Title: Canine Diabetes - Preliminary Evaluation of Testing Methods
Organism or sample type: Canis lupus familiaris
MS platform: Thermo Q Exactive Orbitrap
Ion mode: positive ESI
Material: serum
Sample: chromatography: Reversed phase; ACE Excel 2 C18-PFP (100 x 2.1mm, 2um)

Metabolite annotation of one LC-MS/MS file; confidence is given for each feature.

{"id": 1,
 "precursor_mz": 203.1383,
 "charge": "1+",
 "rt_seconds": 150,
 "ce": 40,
 "ions": [[72.0444,15,"C3H6NO+"],[100.0755,100,"C5H10NO+"],[126.0912,9,"C7H12NO+ (C2H7NO2 lost)"],[203.1386,13,"precursor"]]}
ID: Ion formula C9H19N2O3+; adduct and structure open. Likely class: Carboxylic acids and derivatives.

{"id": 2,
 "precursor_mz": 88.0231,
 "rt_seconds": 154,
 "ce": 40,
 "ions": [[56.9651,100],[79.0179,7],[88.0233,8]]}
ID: Unassigned.

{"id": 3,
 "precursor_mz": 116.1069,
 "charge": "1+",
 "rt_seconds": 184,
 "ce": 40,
 "ions": [[56.9651,29],[58.0654,100,"C3H8N+ (C3H6O lost)"],[69.0335,10],[69.0700,10,"C5H9+ (CH5NO lost)"],[70.0652,92,"C4H8N+ (C2H6O lost)"],[71.0490,16,"C4H7O+ (C2H7N lost)"],[72.9372,5],[75.0262,14],[80.9450,42],[88.0756,6,"C4H10NO+ (C2H4 lost)"],[88.9523,5],[93.0368,63],[97.0070,4],[98.9553,14],[98.9841,13],[99.0475,4],[99.0804,5,"C6H11O+ (NH3 lost)"]]}
ID: Ion formula C6H14NO+; adduct and structure open.

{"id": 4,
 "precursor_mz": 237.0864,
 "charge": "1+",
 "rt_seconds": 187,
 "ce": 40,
 "ions": [[128.0489,5,"C9H6N+"],[146.0598,100,"C9H8NO+ (C2H5NO3 lost)"],[194.8980,5]]}
ID: Ion formula C11H13N2O4+; adduct and structure open.
Ranked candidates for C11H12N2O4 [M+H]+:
Formylkynurenine, NC(CC(=O)c1ccccc1NC=O)C(=O)O 0.34
3-(3-hydroxy-2-oxo-2,3-dihydro-1H-indol-3-yl)-alanine, NC(CC1(O)C(=O)Nc2ccccc21)C(=O)O 0.03
other 0.63

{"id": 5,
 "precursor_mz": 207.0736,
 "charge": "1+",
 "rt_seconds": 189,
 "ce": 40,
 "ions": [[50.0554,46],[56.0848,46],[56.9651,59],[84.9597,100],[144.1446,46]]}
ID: Not annotated.

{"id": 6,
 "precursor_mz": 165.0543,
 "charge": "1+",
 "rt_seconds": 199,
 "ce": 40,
 "ions": [[56.9424,15],[56.9651,23],[72.9370,21],[84.9597,15],[90.9477,49],[91.0542,14,"C7H7+ (C2H2O3 lost)"],[95.0489,90,"C6H7O+ (C3H2O2 lost)"],[108.9580,20],[118.9425,12],[119.0490,19,"C8H7O+ (CH2O2 lost)"],[123.0438,100,"C7H7O2+ (C2H2O lost)"],[136.9529,28],[147.0442,6,"C9H7O2+ (H2O lost)"]]}
ID: Ion formula C9H9O3+; adduct and structure open.

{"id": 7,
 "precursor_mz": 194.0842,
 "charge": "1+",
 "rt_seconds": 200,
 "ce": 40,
 "ions": [[84.9595,9],[88.0392,100,"C3H6NO2+"],[176.9809,5]]}
ID: Tentative composition C7H16NO3S+.

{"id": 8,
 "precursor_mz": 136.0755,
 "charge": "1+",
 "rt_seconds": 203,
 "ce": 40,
 "ions": [[56.9425,9],[72.9370,11],[90.9477,22],[91.0543,100,"C7H7+ (CH3NO lost)"],[92.0574,5],[107.0492,7,"C7H7O+ (CH3N lost)"],[108.9581,6],[118.9424,5],[119.0491,32,"C8H7O+ (NH3 lost)"],[136.0756,31,"precursor"]]}
ID: Ion formula C8H10NO+; adduct and structure open. Possibly formed in the source.

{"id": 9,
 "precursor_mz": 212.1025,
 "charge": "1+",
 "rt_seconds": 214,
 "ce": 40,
 "ions": [[70.0655,13,"C4H8N+"],[84.9598,48],[102.9412,7],[125.0711,100,"C6H9N2O+ (C3H5NO2 lost)"],[153.0650,9,"C7H9N2O2+ (C2H5NO lost)"],[188.9246,15],[195.0765,79,"C9H11N2O3+ (NH3 lost)"]]}
ID: C9H14N3O3+; most likely C9H13N3O3 as [M+H]+. No structure assigned. Likely class: Carboxylic acids and derivatives.
Ranked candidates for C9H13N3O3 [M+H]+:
NC(=O)CC1NC(=O)C2CCCN2C1=O (in silico) 0.12
other 0.88

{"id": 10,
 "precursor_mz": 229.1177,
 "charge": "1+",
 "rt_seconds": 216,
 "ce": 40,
 "ions": [[59.0617,11],[84.0808,24,"C5H10N+"],[86.0342,11],[165.1014,100,"C9H13N2O+ (CH2O2 + H2O lost)"],[171.9494,13],[183.1131,97,"C9H15N2O2+ (CH2O2 lost)"]]}
ID: Ion formula C10H17N2O4+; adduct and structure open. Likely class: Carboxylic acids and derivatives.

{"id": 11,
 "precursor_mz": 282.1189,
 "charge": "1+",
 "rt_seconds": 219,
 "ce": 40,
 "ions": [[150.0772,100,"C6H8N5+"]]}
ID: Ion formula C11H16N5O4+; adduct and structure open. Likely class: Purine nucleosides.

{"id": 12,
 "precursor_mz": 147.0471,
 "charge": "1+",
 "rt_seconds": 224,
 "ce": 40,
 "ions": [[58.9953,100,"C2H3S+ (C4H8O2 lost)"],[86.9899,87,"C3H3OS+ (C3H8O lost)"],[88.9527,4],[97.0077,8],[105.0005,27,"C3H5O2S+ (C3H6 lost)"],[147.0476,5,"precursor"]]}
ID: Ion formula C6H11O2S+; adduct and structure open.

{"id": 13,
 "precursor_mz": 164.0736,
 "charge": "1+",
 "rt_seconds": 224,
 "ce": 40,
 "ions": [[56.9651,6],[58.9952,65,"C2H3S+"],[72.9370,4],[84.9596,8],[86.9898,100,"C3H3OS+ (C3H11NO lost)"],[90.9477,10],[105.0005,75,"C3H5O2S+ (C3H9N lost)"],[118.0683,8,"C5H12NS+ (CH2O2 lost)"],[118.9672,5],[136.9532,6],[147.0475,90,"C6H11O2S+ (NH3 lost)"]]}
ID: Ion formula C6H14NO2S+; adduct and structure open. Likely class: Carboxylic acids and derivatives.

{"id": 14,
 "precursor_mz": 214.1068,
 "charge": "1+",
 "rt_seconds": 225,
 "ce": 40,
 "ions": [[70.0652,100,"C4H8N+"],[99.0439,14,"C5H7O2+"],[116.0704,50,"C5H10NO2+ (C5H6O2 lost)"]]}
ID: C10H16NO4+; most likely C10H15NO4 as [M+H]+. No structure assigned. Likely class: Carboxylic acids and derivatives.

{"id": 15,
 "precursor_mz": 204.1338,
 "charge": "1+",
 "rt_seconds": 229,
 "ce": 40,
 "ions": [[71.0492,47,"C4H7O+"],[71.0603,27,"C3H7N2+"],[84.9597,4],[88.0870,9,"C3H10N3+"],[117.0545,3,"C5H9O3+ (C3H9N3 lost)"],[130.0651,6],[131.9746,4],[134.0805,9,"C5H12NO3+ (C3H6N2 lost)"],[157.0757,8],[158.1285,65,"C7H16N3O+ (CH2O2 lost)"],[204.1340,100,"precursor"]]}
ID: C8H18N3O3+; most likely C8H17N3O3 as [M+H]+. No structure assigned. Likely class: Carboxylic acids and derivatives.

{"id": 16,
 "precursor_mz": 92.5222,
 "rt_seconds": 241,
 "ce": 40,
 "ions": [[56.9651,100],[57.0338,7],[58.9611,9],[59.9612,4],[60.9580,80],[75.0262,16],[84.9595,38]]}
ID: No annotation.

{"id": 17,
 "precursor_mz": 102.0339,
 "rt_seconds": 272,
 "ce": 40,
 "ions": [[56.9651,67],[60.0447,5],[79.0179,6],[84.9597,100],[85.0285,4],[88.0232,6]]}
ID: Unassigned.

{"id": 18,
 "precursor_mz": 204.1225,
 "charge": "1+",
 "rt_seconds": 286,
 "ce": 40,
 "ions": [[60.0810,11,"C3H10N+ protonated trimethylamine"],[85.0285,100,"C4H5O2+ acylcarnitine marker"],[145.0491,6,"C6H9O4+ (piece *CC(CC(=O)O)OC(C)=O)"],[204.1229,15,"precursor"]]}
ID: [M]+, C9H18NO4, CC(=O)OC(CC(=O)O)C[N+](C)(C)C, Acetylcarnitine [level 2] Lipid shorthand: CAR 2:0. No standard was run, so an isomer is possible. Class: Lipids and lipid-like molecules > Fatty Acyls.

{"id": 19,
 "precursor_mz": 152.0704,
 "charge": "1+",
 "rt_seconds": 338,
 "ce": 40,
 "ions": [[56.9650,14],[79.0543,8,"C6H7+ (C2H3NO2 lost)"],[88.9524,4],[92.0819,4],[92.9003,7],[97.0077,70],[100.0243,5],[105.0032,7],[106.0653,23,"C7H8N+ (CH2O2 lost)"],[124.0756,100,"C7H10NO+ (CO lost)"],[125.0023,20],[152.0706,33,"precursor"]]}
ID: Ion formula C8H10NO2+; adduct and structure open.
Ranked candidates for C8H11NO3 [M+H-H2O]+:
pyridoxine, Cc1ncc(CO)c(CO)c1O 0.30
other 0.70

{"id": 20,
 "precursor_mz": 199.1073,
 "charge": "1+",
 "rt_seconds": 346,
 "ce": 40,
 "ions": [[55.9348,16],[70.0652,100,"C4H8N+"],[116.9653,5],[125.0711,19,"C6H9N2O+ (C3H6O2 lost)"],[146.9616,8],[153.1024,42,"C8H13N2O+ (CH2O2 lost)"],[174.9848,5],[176.9801,42],[181.0969,21,"C9H13N2O2+ (H2O lost)"],[194.9918,16],[199.1082,24,"precursor"]]}
ID: Ion formula C9H15N2O3+; adduct and structure open. Likely class: Carboxylic acids and derivatives.
Ranked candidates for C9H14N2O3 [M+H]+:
O=C1NC(CCO)C(=O)N2CCCC12 0.36
other 0.64

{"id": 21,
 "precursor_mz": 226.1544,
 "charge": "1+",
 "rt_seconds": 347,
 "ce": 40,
 "ions": [[60.0688,5],[70.0653,49,"C4H8N+"],[72.9372,12],[84.0809,26,"C5H10N+"],[90.9766,13],[113.9634,11],[117.9790,6],[125.0709,67,"C6H9N2O+"],[131.9741,10],[154.0738,10,"C7H10N2O2+•"],[174.9849,11],[181.1338,10,"C10H17N2O+ (CH3NO lost)"],[209.1286,100,"C11H17N2O2+ (NH3 lost)"],[210.1318,7],[226.1536,46,"precursor"]]}
ID: C11H20N3O2+; most likely C11H19N3O2 as [M+H]+. No structure assigned. Likely class: Carboxylic acids and derivatives.
Ranked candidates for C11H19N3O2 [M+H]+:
NCCCCC1NC(=O)C2CCCN2C1=O 0.30
other 0.70

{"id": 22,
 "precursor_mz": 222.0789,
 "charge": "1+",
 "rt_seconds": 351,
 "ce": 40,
 "ions": [[56.0498,22,"C3H6N+"],[74.0059,6,"C2H4NS+"],[84.0443,64,"C4H6NO+"],[88.0392,100,"C3H6NO2+"],[112.0390,6,"C5H6NO2+"],[116.0527,5,"C5H10NS+"],[130.0496,56,"C5H8NO3+ (C3H8OS lost)"]]}
ID: C8H16NO4S+; most likely C8H15NO4S as [M+H]+. No structure assigned. Likely class: Carboxylic acids and derivatives.
Ranked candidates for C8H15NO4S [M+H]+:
N-Acetyl-S- (3-hydroxypropyl)-cysteine, CC(=O)NC(CSCCCO)C(=O)O 0.30
N-Acetyl-S-(2-hydroxypropyl)-cysteine, CC(=O)NC(CSCC(C)O)C(=O)O 0.30
other 0.40

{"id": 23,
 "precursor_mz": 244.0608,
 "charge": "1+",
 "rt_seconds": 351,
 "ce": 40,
 "ions": [[90.0259,7],[94.9552,7,"C2NaOS+"],[114.9922,8],[121.8354,8],[152.0319,100,"C5H7NNaO3+ (C3H8OS lost)"],[220.9041,10]]}
ID: C8H15NNaO4S+; most likely C8H15NO4S as [M+Na]+. No structure assigned. Likely class: Carboxylic acids and derivatives. This ion alone may not settle the call.

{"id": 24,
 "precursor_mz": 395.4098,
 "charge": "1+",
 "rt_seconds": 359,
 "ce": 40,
 "ions": [[58.0655,100,"C3H8N+"],[84.0808,4,"C5H10N+ tetrahydropyridinium (piperidine type)"],[140.1431,24,"C9H18N+ (piece *C1CC(C)(C)NC(C)(C)C1)"],[395.4095,44,"precursor"]]}
ID: [M+H]+ of HALS: 61260-55-7 (C24H50N4); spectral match. N(CCCCCCNC1CC(C)(C)NC(C)(C)C1)C1CC(C)(C)NC(C)(C)C1. Compound class: Organoheterocyclic compounds.

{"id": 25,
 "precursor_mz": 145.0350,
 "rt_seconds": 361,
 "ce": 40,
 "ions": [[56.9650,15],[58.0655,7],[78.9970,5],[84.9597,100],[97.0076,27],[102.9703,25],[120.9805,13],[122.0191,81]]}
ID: Not annotated.

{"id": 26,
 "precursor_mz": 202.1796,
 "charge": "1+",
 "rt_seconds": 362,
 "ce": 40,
 "ions": [[57.0702,7,"C4H9+"],[62.0603,43,"C2H8NO+"],[81.0699,5,"C6H9+"],[84.0808,9,"C5H10N+ tetrahydropyridinium (piperidine type)"],[85.0649,16,"C5H9O+"],[102.0912,100,"C5H12NO+"],[123.1168,6,"C9H15+ (C2H9NO2 lost)"],[202.1798,88,"precursor"]]}
ID: Putatively 4-Hydroxy-1-(2-hydroxyethyl)-2,2,6,6-tetramethylpiperidine (C11H23NO2, [M+H]+): CC1(C)CC(O)CC(C)(C)N1CCO No standard was run, so an isomer is possible.

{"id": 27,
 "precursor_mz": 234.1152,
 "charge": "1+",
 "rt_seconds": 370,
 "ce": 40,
 "ions": [[56.0498,34,"C3H6N+"],[84.0443,100,"C4H6NO+"],[88.0392,17,"C3H6NO2+"],[130.0496,70,"C5H8NO3+"]]}
ID: Tentative composition C10H20NO3S+. Likely class: Carboxylic acids and derivatives.
Ranked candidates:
CCCC[S+](C)CC(NC(C)=O)C(=O)O as [M]+ (in silico) 0.13
2-acetamido-3-pentylsulfanylpropanoic acid, CCCCCSCC(NC(C)=O)C(=O)O as [M+H]+ 0.03
other 0.84

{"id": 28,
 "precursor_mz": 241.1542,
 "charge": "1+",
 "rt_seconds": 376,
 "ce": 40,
 "ions": [[58.0655,30,"C3H8N+"],[70.0652,9,"C4H8N+"],[80.0448,2],[84.0809,13,"C5H10N+"],[112.1079,2],[128.1067,3,"C7H14NO+"],[160.1765,2],[171.7918,2],[196.0968,8,"C10H14NO3+ (C2H7N lost)"],[241.1550,100,"precursor"]]}
ID: Ion formula C12H21N2O3+; adduct and structure open. Likely class: Carboxylic acids and derivatives.
Ranked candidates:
N,N-dimethyl-prolyl-proline, C[N+]1(C)CCCC1C(=O)N1CCCC1C(=O)O as [M]+ 0.30
CN(C)CCC=CC(=O)N1CCCC1C(=O)O as [M+H]+ (in silico) 0.03
other 0.67

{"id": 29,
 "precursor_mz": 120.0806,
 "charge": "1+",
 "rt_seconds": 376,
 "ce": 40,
 "ions": [[91.0542,6,"C7H7+ (CH3N lost)"],[93.0701,11,"C7H9+ (HCN lost)"],[95.0491,5],[103.0543,53,"C8H7+ (NH3 lost)"],[120.0808,100,"precursor"]]}
ID: Ion formula C8H10N+; adduct and structure open. Possibly formed in the source.
